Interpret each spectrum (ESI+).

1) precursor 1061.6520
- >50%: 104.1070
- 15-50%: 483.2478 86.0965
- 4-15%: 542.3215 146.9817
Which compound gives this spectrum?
Ion formula C52H100N2NaO14P2+; adduct and structure open. Observed at 363 s.
Fragment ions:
- 146.9817 = C2H5NaO4P+
- 104.1070 = C5H14NO+
- 86.0965 = C5H12N+

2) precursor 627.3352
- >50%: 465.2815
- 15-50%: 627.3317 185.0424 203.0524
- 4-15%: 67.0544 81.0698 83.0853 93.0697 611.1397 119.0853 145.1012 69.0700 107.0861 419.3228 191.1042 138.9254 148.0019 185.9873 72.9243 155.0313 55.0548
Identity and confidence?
Ion C30H52NaO12+, likely [M+Na]+ of C30H52O12; structure open. Observed at 368 s.
Ranked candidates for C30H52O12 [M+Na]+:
- 0.26 CCCCCC=CCC=CCCCCCCCC(=O)OCC1OC(OC2(CO)OC(CO)C(O)C2O)C(O)C(O)C1O
- 0.18 CCCCCC=CCC=CCCCCCCCC(=O)OCC1(OC2OC(CO)C(O)C(O)C2O)OC(CO)C(O)C1O
- 0.08 CCCCCC=CCC=CCCCCCCCC(=O)OCC1OC(CO)(OC2OC(CO)C(O)C(O)C2O)C(O)C1O
- 0.48 none of these
Fragment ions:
- 627.3317 = C30H52NaO12+ precursor
- 465.2815 = C24H42NaO7+ (loss of C6H10O5)
- 203.0524 = C6H12NaO6+
- 191.1042 = C10H16NaO2+
- 185.0424 = C6H10NaO5+
- 155.0313 = C5H8NaO4+
- 145.1012 = C11H13+
- 119.0853 = C9H11+
- 107.0861 = C8H11+
- 93.0697 = C7H9+
- 83.0853 = C6H11+
- 81.0698 = C6H9+
- 69.0700 = C5H9+
- 67.0544 = C5H7+
- 55.0548 = C4H7+

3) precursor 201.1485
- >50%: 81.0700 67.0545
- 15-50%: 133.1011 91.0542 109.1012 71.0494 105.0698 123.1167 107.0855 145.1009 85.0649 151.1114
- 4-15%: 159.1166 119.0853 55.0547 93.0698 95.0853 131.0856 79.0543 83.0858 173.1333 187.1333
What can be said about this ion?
Ion C11H21O3+, likely [M+H]+ of C11H20O3; structure open. Observed at 372 s.
Fragment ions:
- 187.1333 = C10H19O3+ (loss of CH2)
- 151.1114 = C10H15O+ (loss of CH6O2)
- 133.1011 = C10H13+ (loss of CH8O3)
- 131.0856 = C10H11+ (loss of CH10O3)
- 123.1167 = C9H15+ (loss of C2H6O3)
- 119.0853 = C9H11+ (loss of C2H10O3)
- 109.1012 = C8H13+ (loss of C3H8O3)
- 107.0855 = C8H11+ (loss of C3H10O3)
- 105.0698 = C8H9+ (loss of C3H12O3)
- 95.0853 = C7H11+ (loss of C4H10O3)
- 93.0698 = C7H9+ (loss of C4H12O3)
- 91.0542 = C7H7+ (loss of C4H14O3)
- 85.0649 = C5H9O+ (loss of C6H12O2)
- 83.0858 = C6H11+ (loss of C5H10O3)
- 81.0700 = C6H9+ (loss of C5H12O3)
- 79.0543 = C6H7+ (loss of C5H14O3)
- 71.0494 = C4H7O+ (loss of C7H14O2)
- 67.0545 = C5H7+ (loss of C6H14O3)
- 55.0547 = C4H7+ (loss of C7H14O3)

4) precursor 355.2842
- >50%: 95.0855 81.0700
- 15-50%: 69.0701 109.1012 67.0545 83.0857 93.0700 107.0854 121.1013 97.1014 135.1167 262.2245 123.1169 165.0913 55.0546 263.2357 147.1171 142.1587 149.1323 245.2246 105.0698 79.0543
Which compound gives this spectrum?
Ion C21H39O4+, likely [M+H]+ of C21H38O4; structure open. Class: Fatty Acyls. Observed at 363 s.
Fragment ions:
- 263.2357 = C18H31O+ (loss of C3H8O3)
- 165.0913 = C10H13O2+ (loss of C11H26O2)
- 149.1323 = C11H17+
- 147.1171 = C11H15+
- 135.1167 = C10H15+
- 123.1169 = C9H15+
- 121.1013 = C9H13+
- 109.1012 = C8H13+
- 107.0854 = C8H11+
- 105.0698 = C8H9+
- 97.1014 = C7H13+
- 95.0855 = C7H11+
- 93.0700 = C7H9+
- 83.0857 = C6H11+
- 81.0700 = C6H9+
- 79.0543 = C6H7+
- 69.0701 = C5H9+
- 67.0545 = C5H7+
- 55.0546 = C4H7+

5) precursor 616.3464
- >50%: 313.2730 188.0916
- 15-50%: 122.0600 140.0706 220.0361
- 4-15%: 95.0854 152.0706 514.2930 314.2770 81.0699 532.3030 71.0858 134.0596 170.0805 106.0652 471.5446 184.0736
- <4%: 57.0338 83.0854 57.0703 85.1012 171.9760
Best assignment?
Ion C27H55NO12P+, likely [M+H]+ of C27H54NO12P; structure open. Class: Glycerophospholipids. Observed at 363 s.
Ranked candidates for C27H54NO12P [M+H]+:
- 0.24 CCCCCCCCCCCCCCCC(=O)OCC(O)COP(=O)(O)OCCNCC1(O)OCC(O)C(O)C1O
- 0.09 CCCCCCCCCCCCCCCC(=O)OC(CO)COP(=O)(O)OCCNCC1(O)OCC(O)C(O)C1O
- 0.67 none of these
Fragment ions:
- 532.3030 = C26H47NO8P+ (loss of CH8O4)
- 514.2930 = C26H45NO7P+ (loss of CH10O5)
- 313.2730 = C19H37O3+
- 220.0361 = C7H11NO5P+
- 188.0916 = C8H14NO4+
- 184.0736 = C5H15NO4P+
- 170.0805 = C8H12NO3+
- 152.0706 = C8H10NO2+
- 140.0706 = C7H10NO2+
- 134.0596 = C8H8NO+
- 122.0600 = C7H8NO+
- 106.0652 = C7H8N+
- 95.0854 = C7H11+
- 81.0699 = C6H9+
- 71.0858 = C5H11+

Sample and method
Source given for the study: C57BL/6N
Instrument: Q Exactive
Extract: methanol-water (1:1)
Method: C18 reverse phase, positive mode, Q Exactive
Time: post stress
Material: control food
Latitude and longitude as deposited: 42.06 N, 87.67 W
Data set: ONR Primary - Stool
Repository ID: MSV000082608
